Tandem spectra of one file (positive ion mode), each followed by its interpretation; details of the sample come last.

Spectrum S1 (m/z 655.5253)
106.0505:34[C3H8NO3+] 145.0618:43 251.2364:31[C17H31O+] 280.2650:30[C18H34NO+] 308.2596:100[C19H34NO2+] 309.2637:31 326.2707:45 330.2635:28[C18H36NO4+] 395.2916:20[C22H39N2O4+] 413.3037:50
C37H71N2O7+; most likely C37H70N2O7 as [M+H]+. No structure assigned. Class: Carboxylic acids and derivatives. (p = 0.97). RT = 8.1 min.
Structure candidates for C37H70N2O7 [M+H]+, most likely first: CC(C)CCCCCCCCCCCC(=O)OC(CCCCCCCCCCCC(C)C)CC(=O)NCC(=O)NC(CO)C(=O)O (45%) | NAGlySer 15:0/17:0, CCCCCCCCCCCCCCC(=O)OC(CCCCCCCC)CCCCCCCC(=O)NCC(=O)NC(CO)C(=O)O (7%) | something else (48%)

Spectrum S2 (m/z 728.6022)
252.2690:8[C17H34N+] 264.2690:100[C18H34N+] 265.2709:17 282.2805:14[C18H36NO+] 283.2880:3 530.5295:8[C36H68NO+] 548.5415:31[C36H70NO2+] 549.5416:9[C40H69+] 710.5930:33[C42H80NO7+ loss of H2O] 711.5958:14
hexosylceramide; HexCer 18:1;O2/18:0; C42H81NO8; [M+H]+. Double-bond positions are not determined. RT = 8.2 min

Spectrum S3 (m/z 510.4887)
208.2058:100[C14H26N+] 209.2083:13 226.2161:18[C14H28NO+] 236.2384:65[C16H30N+] 254.2502:12 264.2685:71[C18H34N+] 265.2710:11 474.4651:13[C32H60NO+ loss of 2 H2O] 492.4785:53[C32H62NO2+ loss of H2O] 493.4858:16
Lipid: Cer 32:1;O2 (C32H63NO3, [M+H]+). Sum composition; the individual chains are not resolved. RT = 8.3 min

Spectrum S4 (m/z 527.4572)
117.0586:3 132.0819:5 160.0762:100[C10H10NO+] 161.0799:10 177.1034:17 283.2636:6 510.4356:7 527.4554:25[C34H59N2O2+ precursor]
Putatively N-lignoceroyl-5-hydroxytryptamide (C34H58N2O2, [M+H]+): C(CCCCC)CCCCCCCCCCCCCCCCCC(=O)NCCc1c[nH]c2ccc(O)cc12 Chain, branch and double-bond positions are not determined. RT = 8.4 min

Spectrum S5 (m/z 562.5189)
252.2698:9[C17H34N+] 264.2697:100[C18H34N+] 265.2718:22 282.2810:13 283.2853:4 526.4984:4[C36H64NO+ loss of 2 H2O] 544.5087:29[C36H66NO2+ loss of H2O] 545.5136:12
Lipid: Cer 18:1;O2/18:2 (C36H67NO3, [M+H]+). Double-bond positions are not determined. RT = 8.4 min

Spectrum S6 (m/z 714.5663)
133.1019:5[C10H13+] 147.1167:7[C11H15+] 149.1325:4[C11H17+] 159.1179:4 201.1628:4[C15H21+] 225.1647:5[C17H21+] 321.2581:6[C24H33+] 339.2675:14[C24H35O+] 414.3007:100[C26H40NO3+] 415.3054:32
C44H76NO6+; most likely C44H75NO6 as [M+H]+. No structure assigned. Class: Steroids and steroid derivatives. (p = 0.94). RT = 8.4 min.
Structure candidates for C44H75NO6 [M+H]+, most likely first: CCCCCCCCC=CCCCCCCCC(=O)OC1CCC2(C)C(CCC3C2CC(O)C2(C)C(C(C)CCC(=O)NCC(=O)O)CCC32)C1 (in silico) (10%) | CCCCCCCCC=CCCCCCCCC(=O)OC1CC2C(CCC3CC(O)CCC32C)C2CCC(C(C)CCC(=O)NCC(=O)O)C12C (in silico) (3%) | something else (87%)

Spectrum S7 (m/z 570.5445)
119.0850:12[C9H11+] 205.1572:9 266.2852:21[C18H36N+] 284.2965:25 488.3683:14 534.5272:16[C35H68NO2+ loss of 2 H2O] 552.5372:100[C35H70NO3+ loss of H2O] 553.5389:43 568.4209:11 570.5475:42[C35H72NO4+ precursor]
Lipid Cer 35:0;O3 (C35H71NO4, [M+H]+); chains and positions are not fixed. (p = 0.92). RT = 8.5 min

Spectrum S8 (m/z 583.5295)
95.0849:8[C7H11+] 97.1018:7[C7H13+] 121.1014:10[C9H13+] 153.1263:9[C10H17O+] 247.2434:17[C18H31+] 265.2533:100[C18H33O+] 266.2584:12 283.2632:56[C18H35O2+] 284.2670:14 299.2592:18[C18H35O3+]
C36H71O5+; most likely C36H70O5 as [M+H]+. No structure assigned. Class: Fatty Acyls. (p = 0.95). RT = 8.5 min.
Structure candidates for C36H70O5 [M+H]+, most likely first: 12-(12-hydroxyoctadecanoyloxy)octadecanoic acid, CCCCCCC(O)CCCCCCCCCCC(=O)OC(CCCCCC)CCCCCCCCCCC(=O)O (13%) | 12-(7-hydroxyoctadecanoyloxy)octadecanoic acid, CCCCCCCCCCCC(O)CCCCCC(=O)OC(CCCCCC)CCCCCCCCCCC(=O)O (6%) | something else (81%)

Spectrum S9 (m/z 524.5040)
208.2105:23 222.2223:76[C15H28N+] 223.2283:18 240.2338:14 250.2533:100[C17H32N+] 251.2577:17 264.2700:33[C18H34N+] 268.2647:13[C17H34NO+] 506.4951:77[C33H64NO2+ loss of H2O] 507.5005:14
ceramide; Cer 33:1;O2; C33H65NO3; [M+H]+. RT = 8.6 min

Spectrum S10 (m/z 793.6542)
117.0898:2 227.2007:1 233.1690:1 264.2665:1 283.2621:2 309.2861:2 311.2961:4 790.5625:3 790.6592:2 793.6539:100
Unassigned. RT = 8.7 min

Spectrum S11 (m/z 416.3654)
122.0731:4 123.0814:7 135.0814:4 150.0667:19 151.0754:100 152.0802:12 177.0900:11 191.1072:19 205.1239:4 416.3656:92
Not annotated. RT = 8.8 min

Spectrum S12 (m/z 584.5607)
268.3010:7[C18H38N+] 280.3022:10 298.3102:33[C19H40NO+] 316.3207:7[C19H42NO2+] 548.5389:15[C36H70NO2+ loss of 2 H2O] 549.5402:7 564.5369:6 566.5507:100[C36H72NO3+ loss of H2O] 567.5541:29 584.5632:66[C36H74NO4+ precursor]
C36H74NO4+; most likely C36H73NO4 as [M+H]+. No structure assigned. Class: Sphingolipids. (p = 0.98). RT = 8.8 min

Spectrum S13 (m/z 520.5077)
236.2389:4 252.2705:4 264.2690:100[C18H34N+] 265.2736:14 282.2802:12[C18H36NO+] 283.2860:5 520.5082:21[C34H66NO2+ precursor]
Composition C34H66NO2+; not identified further. Class: Sphingolipids. (p = 1.00). RT = 8.8 min

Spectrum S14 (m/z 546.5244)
236.2327:3 252.2707:5 253.2693:4 264.2688:100[C18H34N+] 265.2708:16 266.2728:7 282.2827:14 516.5173:3 528.5176:4 546.5170:27
Composition C36H68NO2+; not identified further. This ion alone may not settle the call. (p = 0.96). RT = 9.0 min

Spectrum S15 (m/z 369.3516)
81.0691:28[C6H9+] 95.0851:19[C7H11+] 105.0684:17 109.0998:42 119.0864:22[C9H11+] 135.1164:25[C10H15+] 147.1170:67[C11H15+] 161.1326:47[C12H17+] 215.1802:18[C16H23+] 369.3506:100[C27H45+ precursor]
Composition C27H45+; not identified further. Class: Steroids and steroid derivatives. (p = 1.00). RT = 9.2 min.
Structure candidates, most likely first: Cholestan-3-One, CC(C)CCCC(C)C1CCC2C3CCC4CC(=O)CCC4(C)C3CCC12C as [M+H-H2O]+ (18%) | 5-beta-cholestan-3-beta,6-beta-diol, CC(C)CCCC(C)C1CCC2C3CC(O)C4CC(O)CCC4(C)C3CCC12C as [M+H-2H2O]+ (7%) | 5beta-cholestane-3alpha,7alpha-diol, CC(C)CCCC(C)C1CCC2C3C(O)CC4CC(O)CCC4(C)C3CCC12C as [M+H-2H2O]+ (6%) | 5alpha-Hydroxycholesterol, CC(C)CCCC(C)C1CCC2C3CCC4(O)CC(O)CCC4(C)C3CCC12C as [M+H-2H2O]+ (6%) | CC(C)CCCC(C)C1CCC2C3CCC4CC(O)CC(O)C4(C)C3CCC12C as [M+H-2H2O]+ (5%) | something else (58%)

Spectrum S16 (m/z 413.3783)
97.0642:27[C6H9O+] 109.0640:31[C7H9O+] 123.0815:4 129.0705:4[C10H9+] 133.1042:3 175.1445:4 273.2171:6 395.3642:7 411.3654:7 413.3779:100[C29H49O+ precursor]
Composition C29H49O+; not identified further. Class: Steroids and steroid derivatives. (p = 0.97). RT = 9.2 min.
Structure candidates for C29H48O [M+H]+, most likely first: CCC1CC2=CC(=O)CCC2(C)C2CCC3(C)C(C(C)CCCC(C)C)CCC3C12 (8%) | CC(C)C(C)CCC(C)C1CCC2C3C(C)CC4=CC(=O)CCC4(C)C3CCC12C (5%) | something else (87%)

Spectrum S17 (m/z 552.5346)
222.2192:27 236.2357:87[C16H30N+] 238.2574:21 250.2539:94[C17H32N+] 264.2692:90[C18H34N+] 265.2737:19 268.2624:21[C17H34NO+] 534.5232:100[C35H68NO2+ loss of H2O] 535.5194:26 550.6312:24
Lipid: Cer 35:1;O2 (C35H69NO3, [M+H]+). RT = 9.2 min

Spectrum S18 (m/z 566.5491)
208.2055:7[C14H26N+] 226.2158:4[C14H28NO+] 236.2376:7[C16H30N+] 252.2703:8 264.2699:100[C18H34N+] 265.2742:17 282.2812:26 530.5308:8[C36H68NO+ loss of 2 H2O] 548.5429:54[C36H70NO2+ loss of H2O] 549.5435:16
Level 3: Cer 18:1;O2/18:0 | C36H71NO3 | [M+H]+. RT = 9.6 min

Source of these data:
Source: Homo sapiens
Acquired on: maXis
Study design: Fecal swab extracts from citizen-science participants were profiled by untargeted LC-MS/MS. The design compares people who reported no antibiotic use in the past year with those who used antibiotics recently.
This injection: material: feces (swab extract); extract: 90% ethanol; method: RP C18 LC-MS/MS positive, maXis qTOF
Project: AMG 500 antibiotics 09222016
